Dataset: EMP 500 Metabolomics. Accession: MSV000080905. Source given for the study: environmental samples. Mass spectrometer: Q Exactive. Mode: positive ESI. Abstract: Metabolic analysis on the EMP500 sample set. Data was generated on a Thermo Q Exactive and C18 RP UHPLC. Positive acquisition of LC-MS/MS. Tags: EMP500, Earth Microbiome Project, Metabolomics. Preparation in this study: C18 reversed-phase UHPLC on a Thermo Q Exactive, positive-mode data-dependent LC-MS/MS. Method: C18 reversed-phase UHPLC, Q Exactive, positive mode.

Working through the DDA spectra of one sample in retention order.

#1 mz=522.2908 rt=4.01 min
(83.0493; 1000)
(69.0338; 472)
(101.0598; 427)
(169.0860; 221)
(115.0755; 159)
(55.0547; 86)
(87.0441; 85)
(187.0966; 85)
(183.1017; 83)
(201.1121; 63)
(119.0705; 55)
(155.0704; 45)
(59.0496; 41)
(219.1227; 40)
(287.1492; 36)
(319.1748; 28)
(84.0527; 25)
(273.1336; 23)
Ion C24H44NO11+, likely [M+NH4]+ of C24H40O11; structure open. (p = 0.99).
Peaks:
- 201.1121: C10H17O4+
- 187.0966: C9H15O4+
- 183.1017: C10H15O3+
- 169.0860: C9H13O3+
- 155.0704: C8H11O3+
- 119.0705: C5H11O3+
- 115.0755: C6H11O2+
- 101.0598: C5H9O2+
- 87.0441: C4H7O2+
- 83.0493: C5H7O+
- 69.0338: C4H5O+
- 59.0496: C3H7O+
- 55.0547: C4H7+

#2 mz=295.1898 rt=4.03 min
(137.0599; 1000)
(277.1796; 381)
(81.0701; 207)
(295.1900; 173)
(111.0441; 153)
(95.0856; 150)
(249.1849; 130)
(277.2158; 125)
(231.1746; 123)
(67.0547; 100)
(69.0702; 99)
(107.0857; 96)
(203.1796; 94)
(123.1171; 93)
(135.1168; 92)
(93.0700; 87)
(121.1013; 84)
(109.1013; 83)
Composition C17H27O4+; not identified further. (p = 0.99).
Peaks:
- 295.1900: precursor
- 277.1796: C17H25O3+
- 249.1849: C16H25O2+
- 231.1746: C16H23O+
- 203.1796: C15H23+
- 137.0599: C8H9O2+
- 135.1168: C10H15+
- 123.1171: C9H15+
- 121.1013: C9H13+
- 111.0441: C6H7O2+
- 109.1013: C8H13+
- 107.0857: C8H11+
- 95.0856: C7H11+
- 93.0700: C7H9+
- 81.0701: C6H9+
- 69.0702: C5H9+
- 67.0547: C5H7+

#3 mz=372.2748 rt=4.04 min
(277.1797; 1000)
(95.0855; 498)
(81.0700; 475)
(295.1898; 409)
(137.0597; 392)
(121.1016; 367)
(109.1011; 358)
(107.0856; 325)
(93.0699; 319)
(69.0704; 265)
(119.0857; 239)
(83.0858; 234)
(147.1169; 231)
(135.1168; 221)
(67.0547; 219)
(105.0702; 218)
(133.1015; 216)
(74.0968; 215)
Composition C20H38NO5+; not identified further. (p = 0.99).
Peaks:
- 295.1898: C17H27O4+
- 277.1797: C17H25O3+
- 147.1169: C11H15+
- 137.0597: C8H9O2+
- 135.1168: C10H15+
- 133.1015: C10H13+
- 121.1016: C9H13+
- 119.0857: C9H11+
- 109.1011: C8H13+
- 107.0856: C8H11+
- 105.0702: C8H9+
- 95.0855: C7H11+
- 93.0699: C7H9+
- 83.0858: C6H11+
- 81.0700: C6H9+
- 69.0704: C5H9+
- 67.0547: C5H7+

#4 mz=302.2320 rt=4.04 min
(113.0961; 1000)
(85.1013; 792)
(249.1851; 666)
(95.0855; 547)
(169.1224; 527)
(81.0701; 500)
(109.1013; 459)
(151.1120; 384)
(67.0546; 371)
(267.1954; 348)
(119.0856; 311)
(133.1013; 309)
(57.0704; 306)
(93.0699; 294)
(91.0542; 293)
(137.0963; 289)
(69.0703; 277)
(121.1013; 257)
Ion C16H32NO4+, likely [M+NH4]+ of C16H28O4; structure open. (p = 0.96).
Peaks:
- 267.1954: C16H27O3+
- 249.1851: C16H25O2+
- 169.1224: C10H17O2+
- 151.1120: C10H15O+
- 137.0963: C9H13O+
- 133.1013: C10H13+
- 121.1013: C9H13+
- 119.0856: C9H11+
- 113.0961: C7H13O+
- 109.1013: C8H13+
- 95.0855: C7H11+
- 93.0699: C7H9+
- 91.0542: C7H7+
- 85.1013: C6H13+
- 81.0701: C6H9+
- 69.0703: C5H9+
- 67.0546: C5H7+
- 57.0704: C4H9+

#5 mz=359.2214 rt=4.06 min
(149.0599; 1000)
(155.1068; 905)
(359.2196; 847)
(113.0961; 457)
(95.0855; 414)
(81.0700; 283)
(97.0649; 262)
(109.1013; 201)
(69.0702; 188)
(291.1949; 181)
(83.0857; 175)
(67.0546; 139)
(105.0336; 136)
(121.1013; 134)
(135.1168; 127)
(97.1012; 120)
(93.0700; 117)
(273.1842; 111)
Composition C22H31O4+; not identified further. (p = 0.96).
Peaks:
- 359.2196: precursor
- 291.1949: C18H27O3+
- 273.1842: C18H25O2+
- 155.1068: C9H15O2+
- 149.0599: C9H9O2+
- 135.1168: C10H15+
- 121.1013: C9H13+
- 113.0961: C7H13O+
- 109.1013: C8H13+
- 105.0336: C7H5O+
- 97.1012: C7H13+
- 97.0649: C6H9O+
- 95.0855: C7H11+
- 93.0700: C7H9+
- 83.0857: C6H11+
- 81.0700: C6H9+
- 69.0702: C5H9+
- 67.0546: C5H7+

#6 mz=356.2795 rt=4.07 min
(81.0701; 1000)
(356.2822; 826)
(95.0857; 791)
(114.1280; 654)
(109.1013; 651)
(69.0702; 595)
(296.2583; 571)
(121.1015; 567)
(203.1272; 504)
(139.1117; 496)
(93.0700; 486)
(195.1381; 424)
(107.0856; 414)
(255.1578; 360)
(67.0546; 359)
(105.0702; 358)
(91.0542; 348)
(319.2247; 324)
Ion C20H38NO4+, likely [M+H]+ of C20H37NO4; structure open. (p = 0.72).
Peaks:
- 356.2822: precursor
- 296.2583: C18H34NO2+
- 255.1578: C14H23O4+
- 203.1272: C10H19O4+
- 195.1381: C12H19O2+
- 139.1117: C9H15O+
- 121.1015: C9H13+
- 114.1280: C7H16N+
- 109.1013: C8H13+
- 107.0856: C8H11+
- 105.0702: C8H9+
- 95.0857: C7H11+
- 93.0700: C7H9+
- 91.0542: C7H7+
- 81.0701: C6H9+
- 69.0702: C5H9+
- 67.0546: C5H7+

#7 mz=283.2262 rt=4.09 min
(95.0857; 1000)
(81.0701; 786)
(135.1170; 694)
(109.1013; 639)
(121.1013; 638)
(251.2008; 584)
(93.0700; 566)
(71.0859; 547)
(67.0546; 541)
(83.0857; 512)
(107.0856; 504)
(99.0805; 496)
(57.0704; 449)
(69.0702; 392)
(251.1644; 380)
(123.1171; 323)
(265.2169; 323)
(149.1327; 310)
Composition C17H31O3+; not identified further. (p = 0.99).
Peaks:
- 265.2169: C17H29O2+
- 251.2008: C16H27O2+
- 149.1327: C11H17+
- 135.1170: C10H15+
- 123.1171: C9H15+
- 121.1013: C9H13+
- 109.1013: C8H13+
- 107.0856: C8H11+
- 99.0805: C6H11O+
- 95.0857: C7H11+
- 93.0700: C7H9+
- 83.0857: C6H11+
- 81.0701: C6H9+
- 71.0859: C5H11+
- 69.0702: C5H9+
- 67.0546: C5H7+
- 57.0704: C4H9+

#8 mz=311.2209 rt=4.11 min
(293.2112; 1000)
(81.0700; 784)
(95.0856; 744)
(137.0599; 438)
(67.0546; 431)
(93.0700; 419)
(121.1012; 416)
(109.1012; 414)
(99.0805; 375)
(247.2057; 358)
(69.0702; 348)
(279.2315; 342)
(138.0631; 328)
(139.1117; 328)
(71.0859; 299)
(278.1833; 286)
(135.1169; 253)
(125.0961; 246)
Composition C18H31O4+; not identified further. (p = 0.99).
Peaks:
- 293.2112: C18H29O3+
- 247.2057: C17H27O+
- 139.1117: C9H15O+
- 137.0599: C8H9O2+
- 135.1169: C10H15+
- 125.0961: C8H13O+
- 121.1012: C9H13+
- 109.1012: C8H13+
- 99.0805: C6H11O+
- 95.0856: C7H11+
- 93.0700: C7H9+
- 81.0700: C6H9+
- 71.0859: C5H11+
- 69.0702: C5H9+
- 67.0546: C5H7+

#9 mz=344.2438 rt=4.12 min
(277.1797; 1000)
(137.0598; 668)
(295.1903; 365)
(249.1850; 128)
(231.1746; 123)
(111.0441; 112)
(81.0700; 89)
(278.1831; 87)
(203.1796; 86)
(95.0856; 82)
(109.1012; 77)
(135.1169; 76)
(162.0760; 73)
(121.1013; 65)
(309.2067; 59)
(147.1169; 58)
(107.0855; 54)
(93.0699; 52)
Ion C18H34NO5+, likely [M+NH4]+ of C18H30O5; structure open. (p = 0.98).
Peaks:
- 309.2067: C18H29O4+
- 295.1903: C17H27O4+
- 277.1797: C17H25O3+
- 249.1850: C16H25O2+
- 231.1746: C16H23O+
- 203.1796: C15H23+
- 162.0760: C6H12NO4+
- 147.1169: C11H15+
- 137.0598: C8H9O2+
- 135.1169: C10H15+
- 121.1013: C9H13+
- 111.0441: C6H7O2+
- 109.1012: C8H13+
- 107.0855: C8H11+
- 95.0856: C7H11+
- 93.0699: C7H9+
- 81.0700: C6H9+
Candidates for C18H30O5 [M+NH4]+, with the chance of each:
- 11-(2-methoxy-3,4-dimethyl-5-oxofuran-2-yl)undecanoic acid, COC1(CCCCCCCCCCC(=O)O)OC(=O)C(C)=C1C, p=0.21
- COC(=O)CCCCCCCCCCC1(O)OC(=O)C(C)=C1C, p=0.05
- methyl 13-oxo-13-(2-oxooxolan-3-yl)tridecanoate, COC(=O)CCCCCCCCCCCC(=O)C1CCOC1=O, p=0.04
- not listed, p=0.70

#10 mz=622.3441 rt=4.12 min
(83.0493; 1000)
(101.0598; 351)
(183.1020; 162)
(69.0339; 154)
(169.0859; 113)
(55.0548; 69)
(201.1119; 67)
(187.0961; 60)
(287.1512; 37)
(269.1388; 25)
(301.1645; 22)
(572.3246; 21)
Ion C29H52NO13+, likely [M+NH4]+ of C29H48O13; structure open. (p = 0.97).
Peaks:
- 201.1119: C10H17O4+
- 187.0961: C9H15O4+
- 183.1020: C10H15O3+
- 169.0859: C9H13O3+
- 101.0598: C5H9O2+
- 83.0493: C5H7O+
- 69.0339: C4H5O+
- 55.0548: C4H7+

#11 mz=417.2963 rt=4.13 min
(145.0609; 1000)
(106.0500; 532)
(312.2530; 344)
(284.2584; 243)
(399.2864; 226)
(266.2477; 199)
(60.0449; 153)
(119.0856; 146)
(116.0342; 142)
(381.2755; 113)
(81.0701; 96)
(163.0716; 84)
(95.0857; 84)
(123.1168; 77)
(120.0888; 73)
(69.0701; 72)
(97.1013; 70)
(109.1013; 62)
Ion C21H41N2O6+, likely [M+H]+ of C21H40N2O6; structure open. Class: Carboxylic acids and derivatives. (p = 0.98).
Peaks:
- 399.2864: C21H39N2O5+
- 381.2755: C21H37N2O4+
- 312.2530: C18H34NO3+
- 284.2584: C17H34NO2+
- 266.2477: C17H32NO+
- 163.0716: C5H11N2O4+
- 145.0609: C5H9N2O3+
- 123.1168: C9H15+
- 119.0856: C9H11+
- 116.0342: C4H6NO3+
- 109.1013: C8H13+
- 106.0500: C3H8NO3+
- 97.1013: C7H13+
- 95.0857: C7H11+
- 81.0701: C6H9+
- 69.0701: C5H9+
- 60.0449: C2H6NO+
Candidates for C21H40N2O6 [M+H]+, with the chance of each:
- CCCCCCCCCCCCCC(O)CC(=O)NCC(=O)NC(CO)C(=O)O (in silico), p=0.15
- CC(C)CCCCCCCCCCC(O)CC(=O)NCC(=O)NC(CO)C(=O)O (in silico), p=0.06
- not listed, p=0.79

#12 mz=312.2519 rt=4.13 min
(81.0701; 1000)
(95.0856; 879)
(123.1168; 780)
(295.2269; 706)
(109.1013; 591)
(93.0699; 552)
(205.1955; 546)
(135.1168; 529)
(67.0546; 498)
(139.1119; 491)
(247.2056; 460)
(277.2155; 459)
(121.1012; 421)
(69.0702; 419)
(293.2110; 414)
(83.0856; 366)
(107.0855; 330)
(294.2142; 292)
Composition C18H34NO3+; not identified further. (p = 0.95).
Peaks:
- 295.2269: C18H31O3+
- 277.2155: C18H29O2+
- 247.2056: C17H27O+
- 205.1955: C15H25+
- 139.1119: C9H15O+
- 135.1168: C10H15+
- 123.1168: C9H15+
- 121.1012: C9H13+
- 109.1013: C8H13+
- 107.0855: C8H11+
- 95.0856: C7H11+
- 93.0699: C7H9+
- 83.0856: C6H11+
- 81.0701: C6H9+
- 69.0702: C5H9+
- 67.0546: C5H7+

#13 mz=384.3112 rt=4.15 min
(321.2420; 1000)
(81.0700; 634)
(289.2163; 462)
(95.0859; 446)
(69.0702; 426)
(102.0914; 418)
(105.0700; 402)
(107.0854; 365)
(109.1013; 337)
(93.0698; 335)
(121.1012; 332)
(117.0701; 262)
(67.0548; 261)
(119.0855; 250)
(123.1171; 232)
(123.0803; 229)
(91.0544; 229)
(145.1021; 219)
Composition C22H42NO4+; not identified further. (p = 0.99).
Peaks:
- 321.2420: C20H33O3+
- 289.2163: C19H29O2+
- 145.1021: C11H13+
- 123.1171: C9H15+
- 123.0803: C8H11O+
- 121.1012: C9H13+
- 119.0855: C9H11+
- 117.0701: C9H9+
- 109.1013: C8H13+
- 107.0854: C8H11+
- 105.0700: C8H9+
- 95.0859: C7H11+
- 93.0698: C7H9+
- 91.0544: C7H7+
- 81.0700: C6H9+
- 69.0702: C5H9+
- 67.0548: C5H7+

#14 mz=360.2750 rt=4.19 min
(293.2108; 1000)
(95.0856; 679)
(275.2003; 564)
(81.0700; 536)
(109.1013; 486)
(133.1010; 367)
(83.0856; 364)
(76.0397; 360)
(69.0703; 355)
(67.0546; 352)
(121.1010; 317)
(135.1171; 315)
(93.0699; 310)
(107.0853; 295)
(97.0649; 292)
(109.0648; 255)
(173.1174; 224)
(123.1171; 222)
Composition C19H38NO5+; not identified further. (p = 1.00).
Peaks:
- 293.2108: C18H29O3+
- 275.2003: C18H27O2+
- 173.1174: C9H17O3+
- 135.1171: C10H15+
- 133.1010: C10H13+
- 123.1171: C9H15+
- 121.1010: C9H13+
- 109.1013: C8H13+
- 109.0648: C7H9O+
- 107.0853: C8H11+
- 97.0649: C6H9O+
- 95.0856: C7H11+
- 93.0699: C7H9+
- 83.0856: C6H11+
- 81.0700: C6H9+
- 69.0703: C5H9+
- 67.0546: C5H7+

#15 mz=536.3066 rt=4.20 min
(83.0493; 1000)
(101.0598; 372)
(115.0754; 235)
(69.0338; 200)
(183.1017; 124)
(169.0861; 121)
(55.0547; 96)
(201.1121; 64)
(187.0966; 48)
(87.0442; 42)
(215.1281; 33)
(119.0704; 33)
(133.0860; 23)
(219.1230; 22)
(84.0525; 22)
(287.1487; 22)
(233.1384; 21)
Ion C25H46NO11+, likely [M+NH4]+ of C25H42O11; structure open. (p = 0.97).
Peaks:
- 201.1121: C10H17O4+
- 187.0966: C9H15O4+
- 183.1017: C10H15O3+
- 169.0861: C9H13O3+
- 115.0754: C6H11O2+
- 101.0598: C5H9O2+
- 87.0442: C4H7O2+
- 83.0493: C5H7O+
- 69.0338: C4H5O+
- 55.0547: C4H7+

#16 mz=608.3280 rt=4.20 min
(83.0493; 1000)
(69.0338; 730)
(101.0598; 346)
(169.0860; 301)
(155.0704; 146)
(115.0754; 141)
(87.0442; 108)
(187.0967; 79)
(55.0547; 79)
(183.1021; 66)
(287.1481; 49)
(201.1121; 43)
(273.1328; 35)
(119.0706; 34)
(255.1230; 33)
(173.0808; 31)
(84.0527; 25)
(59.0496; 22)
Ion C28H50NO13+, likely [M+NH4]+ of C28H46O13; structure open. (p = 0.98).
Peaks:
- 287.1481: C14H23O6+
- 201.1121: C10H17O4+
- 187.0967: C9H15O4+
- 183.1021: C10H15O3+
- 169.0860: C9H13O3+
- 155.0704: C8H11O3+
- 115.0754: C6H11O2+
- 101.0598: C5H9O2+
- 87.0442: C4H7O2+
- 83.0493: C5H7O+
- 69.0338: C4H5O+
- 55.0547: C4H7+

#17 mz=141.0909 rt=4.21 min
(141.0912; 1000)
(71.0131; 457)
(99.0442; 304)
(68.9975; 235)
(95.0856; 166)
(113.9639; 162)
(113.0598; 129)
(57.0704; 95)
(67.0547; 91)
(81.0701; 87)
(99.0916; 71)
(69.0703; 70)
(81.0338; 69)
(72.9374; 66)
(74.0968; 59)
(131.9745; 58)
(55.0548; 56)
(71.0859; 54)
Ion C8H13O2+, likely [M+H]+ of C8H12O2; structure open. (p = 0.91).
Peaks:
- 141.0912: precursor
- 113.0598: C6H9O2+
- 99.0442: C5H7O2+
- 95.0856: C7H11+
- 81.0701: C6H9+
- 81.0338: C5H5O+
- 71.0859: C5H11+
- 71.0131: C3H3O2+
- 69.0703: C5H9+
- 68.9975: C3HO2+
- 67.0547: C5H7+
- 57.0704: C4H9+
- 55.0548: C4H7+
Candidates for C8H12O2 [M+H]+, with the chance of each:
- 2,2-diethylcyclobutane-1,3-dione, CCC1(CC)C(=O)CC1=O, p=0.18
- oct-1-ene-1,3-dione, CCCCCC(=O)C=C=O, p=0.03
- not listed, p=0.79

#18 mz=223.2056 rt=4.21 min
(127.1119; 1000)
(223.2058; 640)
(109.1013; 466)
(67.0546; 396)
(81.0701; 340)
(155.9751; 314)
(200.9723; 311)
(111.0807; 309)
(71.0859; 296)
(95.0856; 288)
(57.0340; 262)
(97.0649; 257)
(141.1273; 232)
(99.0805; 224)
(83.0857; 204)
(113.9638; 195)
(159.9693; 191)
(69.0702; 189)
Composition C15H27O+; not identified further. (p = 1.00).
Peaks:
- 223.2058: precursor
- 141.1273: C9H17O+
- 127.1119: C8H15O+
- 111.0807: C7H11O+
- 109.1013: C8H13+
- 99.0805: C6H11O+
- 97.0649: C6H9O+
- 95.0856: C7H11+
- 83.0857: C6H11+
- 81.0701: C6H9+
- 71.0859: C5H11+
- 69.0702: C5H9+
- 67.0546: C5H7+
- 57.0340: C3H5O+

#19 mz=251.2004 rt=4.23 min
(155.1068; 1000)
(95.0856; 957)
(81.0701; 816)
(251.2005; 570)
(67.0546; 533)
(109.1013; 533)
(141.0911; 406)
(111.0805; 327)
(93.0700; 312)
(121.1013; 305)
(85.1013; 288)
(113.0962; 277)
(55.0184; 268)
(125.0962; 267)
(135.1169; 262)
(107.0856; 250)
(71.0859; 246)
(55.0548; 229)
Composition C16H27O2+; not identified further. (p = 1.00).
Peaks:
- 251.2005: precursor
- 155.1068: C9H15O2+
- 141.0911: C8H13O2+
- 135.1169: C10H15+
- 125.0962: C8H13O+
- 121.1013: C9H13+
- 113.0962: C7H13O+
- 111.0805: C7H11O+
- 109.1013: C8H13+
- 107.0856: C8H11+
- 95.0856: C7H11+
- 93.0700: C7H9+
- 85.1013: C6H13+
- 81.0701: C6H9+
- 71.0859: C5H11+
- 67.0546: C5H7+
- 55.0548: C4H7+
- 55.0184: C3H3O+

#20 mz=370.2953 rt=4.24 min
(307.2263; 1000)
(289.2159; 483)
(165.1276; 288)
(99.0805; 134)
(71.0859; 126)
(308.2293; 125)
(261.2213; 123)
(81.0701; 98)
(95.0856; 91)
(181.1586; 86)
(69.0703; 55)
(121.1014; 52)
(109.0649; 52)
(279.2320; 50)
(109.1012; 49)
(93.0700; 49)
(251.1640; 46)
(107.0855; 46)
Ion C21H40NO4+, likely [M+NH4]+ of C21H36O4; structure open. (p = 0.94).
Peaks:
- 307.2263: C19H31O3+
- 289.2159: C19H29O2+
- 279.2320: C18H31O2+
- 261.2213: C18H29O+
- 181.1586: C12H21O+
- 165.1276: C11H17O+
- 121.1014: C9H13+
- 109.1012: C8H13+
- 109.0649: C7H9O+
- 107.0855: C8H11+
- 99.0805: C6H11O+
- 95.0856: C7H11+
- 93.0700: C7H9+
- 81.0701: C6H9+
- 71.0859: C5H11+
- 69.0703: C5H9+

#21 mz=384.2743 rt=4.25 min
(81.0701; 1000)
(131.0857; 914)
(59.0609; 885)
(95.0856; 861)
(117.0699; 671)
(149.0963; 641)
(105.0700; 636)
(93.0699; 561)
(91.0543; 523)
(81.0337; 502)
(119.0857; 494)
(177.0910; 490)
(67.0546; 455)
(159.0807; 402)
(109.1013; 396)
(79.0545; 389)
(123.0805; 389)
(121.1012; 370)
Composition C21H38NO5+; not identified further. (p = 1.00).
Peaks:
- 177.0910: C11H13O2+
- 159.0807: C11H11O+
- 149.0963: C10H13O+
- 131.0857: C10H11+
- 123.0805: C8H11O+
- 121.1012: C9H13+
- 119.0857: C9H11+
- 117.0699: C9H9+
- 109.1013: C8H13+
- 105.0700: C8H9+
- 95.0856: C7H11+
- 93.0699: C7H9+
- 91.0543: C7H7+
- 81.0701: C6H9+
- 81.0337: C5H5O+
- 79.0545: C6H7+
- 67.0546: C5H7+

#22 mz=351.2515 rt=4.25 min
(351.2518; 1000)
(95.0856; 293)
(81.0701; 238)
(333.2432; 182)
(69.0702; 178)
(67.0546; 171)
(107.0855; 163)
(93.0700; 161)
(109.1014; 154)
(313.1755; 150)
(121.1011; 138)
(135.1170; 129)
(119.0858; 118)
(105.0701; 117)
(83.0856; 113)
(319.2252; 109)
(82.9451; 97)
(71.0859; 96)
Composition C21H35O4+; not identified further. (p = 1.00).
Peaks:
- 351.2518: precursor
- 333.2432: C21H33O3+
- 319.2252: C20H31O3+
- 135.1170: C10H15+
- 121.1011: C9H13+
- 119.0858: C9H11+
- 109.1014: C8H13+
- 107.0855: C8H11+
- 105.0701: C8H9+
- 95.0856: C7H11+
- 93.0700: C7H9+
- 83.0856: C6H11+
- 81.0701: C6H9+
- 71.0859: C5H11+
- 69.0702: C5H9+
- 67.0546: C5H7+

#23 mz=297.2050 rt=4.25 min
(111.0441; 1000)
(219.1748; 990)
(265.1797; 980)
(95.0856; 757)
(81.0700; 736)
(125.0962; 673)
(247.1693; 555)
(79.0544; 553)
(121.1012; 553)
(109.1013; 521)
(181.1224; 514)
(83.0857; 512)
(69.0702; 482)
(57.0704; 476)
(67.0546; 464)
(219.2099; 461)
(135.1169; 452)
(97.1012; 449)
Ion formula probably C17H29O4+. (p = 0.82).
Peaks:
- 265.1797: C16H25O3+
- 247.1693: C16H23O2+
- 219.2099: C16H27+
- 219.1748: C15H23O+
- 181.1224: C11H17O2+
- 135.1169: C10H15+
- 125.0962: C8H13O+
- 121.1012: C9H13+
- 111.0441: C6H7O2+
- 109.1013: C8H13+
- 97.1012: C7H13+
- 95.0856: C7H11+
- 83.0857: C6H11+
- 81.0700: C6H9+
- 79.0544: C6H7+
- 69.0702: C5H9+
- 67.0546: C5H7+
- 57.0704: C4H9+

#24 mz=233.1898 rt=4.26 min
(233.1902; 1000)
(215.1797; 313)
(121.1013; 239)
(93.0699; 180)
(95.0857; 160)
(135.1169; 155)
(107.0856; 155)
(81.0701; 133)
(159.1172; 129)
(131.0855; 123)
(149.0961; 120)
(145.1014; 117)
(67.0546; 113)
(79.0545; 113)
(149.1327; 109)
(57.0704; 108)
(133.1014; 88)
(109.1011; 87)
Composition C16H25O+; not identified further. (p = 1.00).
Peaks:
- 233.1902: precursor
- 215.1797: C16H23+
- 159.1172: C12H15+
- 149.1327: C11H17+
- 149.0961: C10H13O+
- 145.1014: C11H13+
- 135.1169: C10H15+
- 133.1014: C10H13+
- 131.0855: C10H11+
- 121.1013: C9H13+
- 109.1011: C8H13+
- 107.0856: C8H11+
- 95.0857: C7H11+
- 93.0699: C7H9+
- 81.0701: C6H9+
- 79.0545: C6H7+
- 67.0546: C5H7+
- 57.0704: C4H9+

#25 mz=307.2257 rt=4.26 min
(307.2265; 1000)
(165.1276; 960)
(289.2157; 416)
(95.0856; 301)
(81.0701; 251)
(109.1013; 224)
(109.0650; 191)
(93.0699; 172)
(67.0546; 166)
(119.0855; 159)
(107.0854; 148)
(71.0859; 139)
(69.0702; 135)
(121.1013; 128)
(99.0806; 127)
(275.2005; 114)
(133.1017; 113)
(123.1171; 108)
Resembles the [M+H-2H2O]+ spectrum of FA 18:2;O3 (m/z 293.2111); the precursor differs by +CH2. That gives C19H31O3+. The scaffold is a hypothesis. Possibly an in-source product of 20.
Peaks:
- 307.2265: precursor
- 289.2157: C19H29O2+
- 275.2005: C18H27O2+
- 165.1276: C11H17O+
- 133.1017: C10H13+
- 123.1171: C9H15+
- 121.1013: C9H13+
- 119.0855: C9H11+
- 109.1013: C8H13+
- 109.0650: C7H9O+
- 107.0854: C8H11+
- 95.0856: C7H11+
- 93.0699: C7H9+
- 81.0701: C6H9+
- 69.0702: C5H9+
- 67.0546: C5H7+

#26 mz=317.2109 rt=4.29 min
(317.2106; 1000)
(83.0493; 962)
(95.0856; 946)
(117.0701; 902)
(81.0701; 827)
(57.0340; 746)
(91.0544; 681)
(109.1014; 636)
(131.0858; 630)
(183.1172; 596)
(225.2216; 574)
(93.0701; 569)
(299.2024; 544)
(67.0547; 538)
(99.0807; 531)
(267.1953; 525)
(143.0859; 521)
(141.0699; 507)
Composition C20H29O3+; not identified further. (p = 1.00).
Peaks:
- 317.2106: precursor
- 299.2024: C20H27O2+
- 267.1953: C16H27O3+
- 183.1172: C14H15+
- 143.0859: C11H11+
- 141.0699: C11H9+
- 131.0858: C10H11+
- 117.0701: C9H9+
- 109.1014: C8H13+
- 99.0807: C6H11O+
- 95.0856: C7H11+
- 93.0701: C7H9+
- 91.0544: C7H7+
- 83.0493: C5H7O+
- 81.0701: C6H9+
- 67.0547: C5H7+
- 57.0340: C3H5O+

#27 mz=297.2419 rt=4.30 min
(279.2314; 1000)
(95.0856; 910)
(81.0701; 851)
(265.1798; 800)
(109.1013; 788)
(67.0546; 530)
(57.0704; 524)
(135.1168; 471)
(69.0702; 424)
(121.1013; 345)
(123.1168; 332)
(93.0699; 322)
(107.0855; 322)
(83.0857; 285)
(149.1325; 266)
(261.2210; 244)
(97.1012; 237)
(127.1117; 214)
Composition C18H33O3+; not identified further. (p = 1.00).
Peaks:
- 279.2314: C18H31O2+
- 261.2210: C18H29O+
- 149.1325: C11H17+
- 135.1168: C10H15+
- 127.1117: C8H15O+
- 123.1168: C9H15+
- 121.1013: C9H13+
- 109.1013: C8H13+
- 107.0855: C8H11+
- 97.1012: C7H13+
- 95.0856: C7H11+
- 93.0699: C7H9+
- 83.0857: C6H11+
- 81.0701: C6H9+
- 69.0702: C5H9+
- 67.0546: C5H7+
- 57.0704: C4H9+

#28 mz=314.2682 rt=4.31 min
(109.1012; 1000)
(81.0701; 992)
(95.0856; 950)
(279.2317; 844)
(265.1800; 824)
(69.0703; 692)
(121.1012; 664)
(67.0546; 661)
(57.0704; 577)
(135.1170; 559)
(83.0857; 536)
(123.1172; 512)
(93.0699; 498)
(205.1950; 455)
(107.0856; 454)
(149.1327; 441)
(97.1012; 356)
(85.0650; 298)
Composition C18H36NO3+; not identified further. (p = 1.00).
Peaks:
- 279.2317: C18H31O2+
- 205.1950: C15H25+
- 149.1327: C11H17+
- 135.1170: C10H15+
- 123.1172: C9H15+
- 121.1012: C9H13+
- 109.1012: C8H13+
- 107.0856: C8H11+
- 97.1012: C7H13+
- 95.0856: C7H11+
- 93.0699: C7H9+
- 85.0650: C5H9O+
- 83.0857: C6H11+
- 81.0701: C6H9+
- 69.0703: C5H9+
- 67.0546: C5H7+
- 57.0704: C4H9+

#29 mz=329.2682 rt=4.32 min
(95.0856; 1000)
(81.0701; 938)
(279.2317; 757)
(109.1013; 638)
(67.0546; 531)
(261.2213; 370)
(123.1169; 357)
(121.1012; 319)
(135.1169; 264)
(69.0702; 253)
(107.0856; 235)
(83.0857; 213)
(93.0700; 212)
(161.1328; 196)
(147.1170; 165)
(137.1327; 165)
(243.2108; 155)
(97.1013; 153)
Ion C19H37O4+, likely [M+H]+ of C19H36O4; structure open. (p = 0.87).
Peaks:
- 279.2317: C18H31O2+
- 261.2213: C18H29O+
- 243.2108: C18H27+
- 161.1328: C12H17+
- 147.1170: C11H15+
- 137.1327: C10H17+
- 135.1169: C10H15+
- 123.1169: C9H15+
- 121.1012: C9H13+
- 109.1013: C8H13+
- 107.0856: C8H11+
- 97.1013: C7H13+
- 95.0856: C7H11+
- 93.0700: C7H9+
- 83.0857: C6H11+
- 81.0701: C6H9+
- 69.0702: C5H9+
- 67.0546: C5H7+
